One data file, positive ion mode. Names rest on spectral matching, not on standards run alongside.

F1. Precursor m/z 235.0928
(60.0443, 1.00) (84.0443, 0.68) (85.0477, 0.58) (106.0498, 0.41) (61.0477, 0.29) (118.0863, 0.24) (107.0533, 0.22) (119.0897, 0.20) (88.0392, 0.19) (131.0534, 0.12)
C8H15N2O6+; most likely C8H14N2O6 as [M+H]+. No structure assigned. Class: Carboxylic acids and derivatives. Confidence 1.00. Eluted at 0.8 min.
Peaks: m/z 118.0863 C5H12NO2+; m/z 106.0498 C3H8NO3+; m/z 88.0392 C3H6NO2+; m/z 84.0443 C4H6NO+; m/z 60.0443 C2H6NO+
Ranked candidates for C8H14N2O6 [M+H]+: NC(CCC(=O)NC(CO)C(=O)O)C(=O)O: 0.44; H-glu-ser-oh, NC(CCC(=O)O)C(=O)NC(CO)C(=O)O: 0.03; not listed: 0.53

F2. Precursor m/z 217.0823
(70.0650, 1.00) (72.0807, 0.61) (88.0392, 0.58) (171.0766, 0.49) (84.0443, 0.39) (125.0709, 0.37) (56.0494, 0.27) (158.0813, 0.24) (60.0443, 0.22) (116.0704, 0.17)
C8H13N2O5+; most likely C8H12N2O5 as [M+H]+. No structure assigned. Class: Carboxylic acids and derivatives. Confidence 0.85. Eluted at 0.8 min.
Peaks: m/z 171.0766 C7H11N2O3+; m/z 158.0813 C7H12NO3+; m/z 125.0709 C6H9N2O+; m/z 116.0704 C5H10NO2+; m/z 88.0392 C3H6NO2+; m/z 84.0443 C4H6NO+; m/z 72.0807 C4H10N+; m/z 70.0650 C4H8N+; m/z 60.0443 C2H6NO+; m/z 56.0494 C3H6N+

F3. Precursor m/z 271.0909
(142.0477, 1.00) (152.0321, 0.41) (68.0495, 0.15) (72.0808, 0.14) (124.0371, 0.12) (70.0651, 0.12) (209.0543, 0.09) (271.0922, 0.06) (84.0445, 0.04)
C9H16N2NaO6+; most likely C9H16N2O6 as [M+Na]+. No structure assigned. Class: Carboxylic acids and derivatives. Confidence 0.95. Eluted at 0.9 min.
Peaks: m/z 271.0922 C9H16N2NaO6+ precursor; m/z 152.0321 C5H7NNaO3+; m/z 142.0477 C4H9NNaO3+; m/z 124.0371 C4H7NNaO2+; m/z 84.0445 C4H6NO+; m/z 72.0808 C4H10N+; m/z 70.0651 C4H8N+; m/z 68.0495 C4H6N+
Ranked candidates for C9H16N2O6 [M+Na]+: gamma-glutamylthreonine, CC(O)C(NC(=O)CCC(N)C(=O)O)C(=O)O: 0.18; Glu-Thr, CC(O)C(NC(=O)C(N)CCC(=O)O)C(=O)O: 0.04; not listed: 0.78

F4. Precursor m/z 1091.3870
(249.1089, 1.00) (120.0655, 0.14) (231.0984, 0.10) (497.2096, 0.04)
Unassigned. Eluted at 0.9 min.

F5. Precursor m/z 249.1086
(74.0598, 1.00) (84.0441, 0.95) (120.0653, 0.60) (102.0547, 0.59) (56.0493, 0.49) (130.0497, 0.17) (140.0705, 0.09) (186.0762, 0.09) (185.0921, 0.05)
Composition C9H17N2O6+; not identified further. Class: Carboxylic acids and derivatives. Confidence 1.00. Eluted at 0.9 min.
Peaks: m/z 186.0762 C8H12NO4+; m/z 185.0921 C8H13N2O3+; m/z 140.0705 C7H10NO2+; m/z 130.0497 C5H8NO3+; m/z 120.0653 C4H10NO3+; m/z 102.0547 C4H8NO2+; m/z 84.0441 C4H6NO+; m/z 74.0598 C3H8NO+; m/z 56.0493 C3H6N+

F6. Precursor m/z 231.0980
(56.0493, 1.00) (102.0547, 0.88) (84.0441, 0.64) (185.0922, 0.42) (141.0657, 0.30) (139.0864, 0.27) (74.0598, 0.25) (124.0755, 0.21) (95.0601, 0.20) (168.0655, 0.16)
Composition C9H15N2O5+; not identified further. Class: Carboxylic acids and derivatives. Confidence 1.00. Eluted at 0.9 min.
Peaks: m/z 185.0922 C8H13N2O3+; m/z 168.0655 C8H10NO3+; m/z 141.0657 C6H9N2O2+; m/z 139.0864 C7H11N2O+; m/z 124.0755 C7H10NO+; m/z 102.0547 C4H8NO2+; m/z 95.0601 C5H7N2+; m/z 84.0441 C4H6NO+; m/z 74.0598 C3H8NO+; m/z 56.0493 C3H6N+

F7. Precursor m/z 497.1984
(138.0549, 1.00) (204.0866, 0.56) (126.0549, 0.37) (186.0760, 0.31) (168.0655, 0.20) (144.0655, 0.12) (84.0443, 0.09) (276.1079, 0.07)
Level 2: (NAG)(NAM)-None | C19H32N2O13 | [M+H]+ | CC(=O)NC1C(OC2C(CO)OC(O)C(NC(C)=O)C2OC(C)C(=O)O)OC(CO)C(O)C1O. (Organic oxygen compounds / Organooxygen compounds). Eluted at 0.9 min.
Peaks: m/z 276.1079 C11H18NO7+ from *C1C(CO)OC(O)C(NC(C)=O)C1OC(C)C(=O)O; m/z 204.0866 C8H14NO5+ HexNAc oxonium; m/z 186.0760 C8H12NO4+; m/z 168.0655 C8H10NO3+; m/z 144.0655 C6H10NO3+; m/z 138.0549 C7H8NO2+; m/z 126.0549 C6H8NO2+; m/z 84.0443 C4H6NO+

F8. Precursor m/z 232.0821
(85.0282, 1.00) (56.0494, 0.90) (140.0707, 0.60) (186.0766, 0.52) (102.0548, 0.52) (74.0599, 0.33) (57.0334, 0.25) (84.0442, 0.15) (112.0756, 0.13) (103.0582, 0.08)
Composition C9H14NO6+; not identified further. Class: Carboxylic acids and derivatives. Confidence 1.00. Eluted at 0.9 min.
Peaks: m/z 186.0766 C8H12NO4+; m/z 140.0707 C7H10NO2+; m/z 112.0756 C6H10NO+; m/z 102.0548 C4H8NO2+; m/z 85.0282 C4H5O2+; m/z 84.0442 C4H6NO+; m/z 74.0599 C3H8NO+; m/z 57.0334 C3H5O+; m/z 56.0494 C3H6N+

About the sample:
Organism: Burkholderia
Acquired on: Orbitrap ID-X
This injection: extract: methanol pellet extraction; method: Orbitrap ID-X LC-MS/MS
Dataset: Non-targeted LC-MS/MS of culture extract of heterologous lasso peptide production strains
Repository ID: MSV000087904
